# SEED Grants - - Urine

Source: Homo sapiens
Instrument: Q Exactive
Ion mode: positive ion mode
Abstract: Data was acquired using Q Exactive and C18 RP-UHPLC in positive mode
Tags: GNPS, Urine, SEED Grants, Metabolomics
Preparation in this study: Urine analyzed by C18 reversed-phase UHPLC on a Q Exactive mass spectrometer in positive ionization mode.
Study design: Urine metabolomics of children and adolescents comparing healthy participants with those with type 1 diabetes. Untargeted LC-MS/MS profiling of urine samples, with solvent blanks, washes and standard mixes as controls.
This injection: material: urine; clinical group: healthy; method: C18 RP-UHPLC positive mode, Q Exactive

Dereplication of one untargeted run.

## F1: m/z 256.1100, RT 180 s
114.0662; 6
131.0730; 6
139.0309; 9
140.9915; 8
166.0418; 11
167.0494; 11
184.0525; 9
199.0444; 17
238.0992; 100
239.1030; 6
Tentative: Radafaxine (C13H18ClNO2, [M+H]+), CC1(C)COC(O)(c2cccc(Cl)c2)C(C)N1, or a close isomer. Could also be hydroxybupropion (CC(NC(C)(C)CO)C(=O)c1cccc(Cl)c1).
Annotated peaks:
238.0992 C13H17ClNO+ (H2O lost)
184.0525 C9H11ClNO+ (C4H8O lost)
167.0494 C9H10ClN+•
166.0418 C9H9ClN+ (C4H10O2 lost)
139.0309 C8H8Cl+

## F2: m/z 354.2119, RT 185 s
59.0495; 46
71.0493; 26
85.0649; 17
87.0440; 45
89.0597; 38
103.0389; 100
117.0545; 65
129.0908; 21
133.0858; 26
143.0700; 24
Ion formula C15H32NO8+; adduct and structure open. Confidence 0.96.
Annotated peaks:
143.0700 C7H11O3+
133.0858 C6H13O3+
129.0908 C7H13O2+
117.0545 C5H9O3+
103.0389 C4H7O3+
89.0597 C4H9O2+
87.0440 C4H7O2+
85.0649 C5H9O+
71.0493 C4H7O+
59.0495 C3H7O+

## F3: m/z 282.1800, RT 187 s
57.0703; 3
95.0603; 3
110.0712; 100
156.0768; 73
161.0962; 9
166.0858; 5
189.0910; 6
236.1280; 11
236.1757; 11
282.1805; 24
C14H23N3O3, [M+H]+: CCCCCCCC(=O)NC(Cc1c[nH]cn1)C(=O)O or an isomer (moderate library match). Alternative with the same formula: His-C8:0 (CCCCCCCC(=O)NC(Cc1ncc[nH]1)C(=O)O).
Annotated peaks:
282.1805 C14H24N3O3+ precursor
236.1757 C13H22N3O+ (CH2O2 lost)
156.0768 C6H10N3O2+
110.0712 C5H8N3+
95.0603 C5H7N2+

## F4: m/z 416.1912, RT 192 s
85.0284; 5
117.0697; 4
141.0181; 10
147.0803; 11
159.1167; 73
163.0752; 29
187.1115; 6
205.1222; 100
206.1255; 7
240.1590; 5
Likely formula C19H26O9 ([M+NH4]+, ion C19H30NO9+). Confidence 1.00.
Annotated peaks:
240.1590 C13H22NO3+
205.1222 C13H17O2+
187.1115 C13H15O+
163.0752 C10H11O2+
159.1167 C12H15+
147.0803 C10H11O+
141.0181 C6H5O4+
85.0284 C4H5O2+

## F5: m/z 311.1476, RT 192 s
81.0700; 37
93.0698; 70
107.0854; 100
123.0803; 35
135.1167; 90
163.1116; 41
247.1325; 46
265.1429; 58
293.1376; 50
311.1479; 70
Ion formula C16H23O6+; adduct and structure open. Confidence 1.00.
Possible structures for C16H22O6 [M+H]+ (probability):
CC1=C(C(=O)O)OC2OC3(C)CCC4C(C)CCC1C24OO3, p=18%
CC1CCC2C(C3CO3)C(=O)OC3OC4(C)CCC1C32OO4, p=9%
not listed, p=73%
Annotated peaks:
311.1479 C16H23O6+ precursor
293.1376 C16H21O5+ (H2O lost)
265.1429 C15H21O4+ (CH2O2 lost)
247.1325 C15H19O3+ (CH2O2 + H2O lost)
163.1116 C11H15O+
135.1167 C10H15+
123.0803 C8H11O+
107.0854 C8H11+
93.0698 C7H9+
81.0700 C6H9+

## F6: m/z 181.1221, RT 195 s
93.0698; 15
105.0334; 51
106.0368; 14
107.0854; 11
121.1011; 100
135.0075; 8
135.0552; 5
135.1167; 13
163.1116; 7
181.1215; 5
Ion formula C11H17O2+; adduct and structure open. Confidence 1.00.
Annotated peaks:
181.1215 C11H17O2+ precursor
163.1116 C11H15O+ (H2O lost)
135.1167 C10H15+ (CH2O2 lost)
121.1011 C9H13+ (C2H4O2 lost)
107.0854 C8H11+ (C3H6O2 lost)
93.0698 C7H9+ (C4H8O2 lost)

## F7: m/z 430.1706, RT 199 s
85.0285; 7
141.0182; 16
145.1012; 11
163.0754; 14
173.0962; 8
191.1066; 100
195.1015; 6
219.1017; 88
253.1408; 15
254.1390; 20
Likely formula C19H24O10 ([M+NH4]+, ion C19H28NO10+). Confidence 0.97.
Possible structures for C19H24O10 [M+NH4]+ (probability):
CC(Cc1ccc(C(C)C(=O)OC2OC(C(=O)O)C(O)C(O)C2O)cc1)C(=O)O, p=35%
CC(Cc1ccc(C(C)C(=O)O)cc1)C(=O)OC1OC(C(=O)O)C(O)C(O)C1O (in silico), p=4%
not listed, p=61%
Annotated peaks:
254.1390 C13H20NO4+
219.1017 C13H15O3+
195.1015 C11H15O3+
191.1066 C12H15O2+
173.0962 C12H13O+
163.0754 C10H11O2+
145.1012 C11H13+
141.0182 C6H5O4+
85.0285 C4H5O2+

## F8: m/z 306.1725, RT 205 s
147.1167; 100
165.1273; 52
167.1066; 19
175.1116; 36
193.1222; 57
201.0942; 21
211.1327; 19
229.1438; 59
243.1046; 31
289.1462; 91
Precursor ion composition C14H28NO4S+; no structure assigned.
Annotated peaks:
289.1462 C14H25O4S+ (NH3 lost)
243.1046 C12H19O3S+ (C2H9NO lost)
229.1438 C12H21O4+ (C2H7NS lost)
211.1327 C12H19O3+ (C2H9NOS lost)
201.0942 C10H17O2S+
193.1222 C12H17O2+
175.1116 C12H15O+
167.1066 C10H15O2+
165.1273 C11H17O+
147.1167 C11H15+
